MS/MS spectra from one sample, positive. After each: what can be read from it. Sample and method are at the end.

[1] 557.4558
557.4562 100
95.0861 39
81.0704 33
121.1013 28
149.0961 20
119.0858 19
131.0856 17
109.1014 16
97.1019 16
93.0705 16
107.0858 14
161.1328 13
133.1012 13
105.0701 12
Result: Main product ions: 149.0961 C10H13O+, 119.0858 C9H11+, 95.0861 C7H11+, 81.0704 C6H9+. Ion formula C36H61O4+; adduct and structure open. RT 8.1 min.

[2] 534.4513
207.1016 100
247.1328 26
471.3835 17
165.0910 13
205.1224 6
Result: Main product ions: 471.3835 C31H51O3+, 247.1328 C15H19O3+, 207.1016 C12H15O3+, 165.0910 C10H13O2+. Ion formula C33H60NO4+; adduct and structure open. Likely class: Prenol lipids. RT 9.0 min.

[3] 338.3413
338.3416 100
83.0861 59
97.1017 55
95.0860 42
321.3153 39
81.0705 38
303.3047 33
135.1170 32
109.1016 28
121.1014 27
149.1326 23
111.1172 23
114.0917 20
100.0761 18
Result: Main product ions: 97.1017 C7H13+, 83.0861 C6H11+. Ion formula C22H44NO+; adduct and structure open. Likely class: Fatty Acyls. Possibly formed in the source. RT 8.2 min.

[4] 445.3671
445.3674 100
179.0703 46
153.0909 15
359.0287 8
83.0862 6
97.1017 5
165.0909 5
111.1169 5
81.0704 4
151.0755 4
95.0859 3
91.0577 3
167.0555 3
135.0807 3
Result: Peaks explained: 179.0703 C10H11O3+, 153.0909 C9H13O2+. Ion formula C29H49O3+; adduct and structure open. RT 9.0 min.

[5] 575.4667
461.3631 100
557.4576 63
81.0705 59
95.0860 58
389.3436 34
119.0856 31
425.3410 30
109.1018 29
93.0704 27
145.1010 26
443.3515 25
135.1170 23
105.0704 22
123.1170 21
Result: Ion formula C36H63O5+; adduct and structure open. This ion alone may not settle the call. RT 8.2 min.

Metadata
Sample origin: Mus musculus
MS platform: Q Exactive
Preparation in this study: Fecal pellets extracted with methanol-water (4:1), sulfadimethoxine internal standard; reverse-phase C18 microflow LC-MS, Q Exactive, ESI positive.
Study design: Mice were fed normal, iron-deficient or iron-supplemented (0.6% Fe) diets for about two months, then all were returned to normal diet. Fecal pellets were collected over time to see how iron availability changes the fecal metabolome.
Extract: methanol-water (4:1)
Health: healthy
Method: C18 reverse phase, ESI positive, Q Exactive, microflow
Material: feces
Treatment: iron-supplemented diet (0.6% Fe)
Time: day 33
Project: 09182020 Mouse diet study microflow
